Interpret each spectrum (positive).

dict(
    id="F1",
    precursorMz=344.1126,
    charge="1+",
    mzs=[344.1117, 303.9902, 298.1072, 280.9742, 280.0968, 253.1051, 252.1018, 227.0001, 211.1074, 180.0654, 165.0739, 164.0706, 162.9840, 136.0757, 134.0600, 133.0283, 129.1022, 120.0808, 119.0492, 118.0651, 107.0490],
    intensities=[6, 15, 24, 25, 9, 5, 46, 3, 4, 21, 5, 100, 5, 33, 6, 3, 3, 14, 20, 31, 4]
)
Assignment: Ion C18H18NO6+, likely [M+H]+ of C18H17NO6; structure open. tR 89 s.
Assigned peaks: 344.1117: precursor; 298.1072: C17H16NO4+; 280.0968: C17H14NO3+; 252.1018: C16H14NO2+; 180.0654: C9H10NO3+; 164.0706: C9H10NO2+; 136.0757: C8H10NO+; 134.0600: C8H8NO+; 120.0808: C8H10N+; 119.0492: C8H7O+; 118.0651: C8H8N+
Candidates for C18H17NO6 [M+H]+, with the chance of each: 19% O=C(O)C(Cc1ccc(O)cc1)NC(=O)C(C(=O)O)c1ccccc1 (in silico); 4% NC(Cc1ccc(OC(=O)C(=O)Cc2ccc(O)cc2)cc1)C(=O)O; 77% other

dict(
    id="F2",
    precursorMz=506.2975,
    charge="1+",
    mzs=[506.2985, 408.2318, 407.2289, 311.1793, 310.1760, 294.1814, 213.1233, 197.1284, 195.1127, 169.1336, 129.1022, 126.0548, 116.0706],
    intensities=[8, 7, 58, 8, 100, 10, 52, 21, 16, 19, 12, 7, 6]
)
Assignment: Ion C25H40N5O6+, likely [M+H]+ of C25H39N5O6; structure open. tR 95 s.
Assigned peaks: 506.2985: precursor; 407.2289: C20H31N4O5+; 310.1760: C15H24N3O4+; 294.1814: C15H24N3O3+; 213.1233: C10H17N2O3+; 197.1284: C10H17N2O2+; 195.1127: C10H15N2O2+; 169.1336: C9H17N2O+; 129.1022: C6H13N2O+; 126.0548: C6H8NO2+; 116.0706: C5H10NO2+
Candidates for C25H39N5O6 [M+H]+, with the chance of each: 20% CC(C)C(N)C(=O)N1CCCC1C(=O)N1CCCC1C(=O)N1CCCC1C(=O)N1CCCC1C(=O)O (in silico); 80% other

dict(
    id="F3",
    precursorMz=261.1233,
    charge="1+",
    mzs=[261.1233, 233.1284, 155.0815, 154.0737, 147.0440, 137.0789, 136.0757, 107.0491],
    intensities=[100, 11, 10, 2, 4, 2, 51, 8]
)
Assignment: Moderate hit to cyclo(tyrosyl-prolyl), O=C1NC(Cc2ccc(O)cc2)C(=O)N2CCCC12; C14H16N2O3 as [M+H]+. The formula is firmer than the structure. tR 93 s.
Assigned peaks: 261.1233: precursor; 233.1284: C13H17N2O2+; 155.0815: C7H11N2O2+; 147.0440: C9H7O2+; 136.0757: C8H10NO+; 107.0491: C7H7O+

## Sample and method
Organism or sample type: Streptomyces sp.
Acquired on: Q Exactive
Study design: Culture extracts of about 100 Streptomyces strains grown on ISP-2 agar medium were profiled by untargeted LC-MS/MS to expand public MS/MS data on actinomycete natural products. The design is a survey of many strains, with no treatment comparison.
Method: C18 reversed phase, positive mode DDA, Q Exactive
Extract: methanol
Material: culture extract
Time: 14 days
Medium: ISP-2 agar
Project: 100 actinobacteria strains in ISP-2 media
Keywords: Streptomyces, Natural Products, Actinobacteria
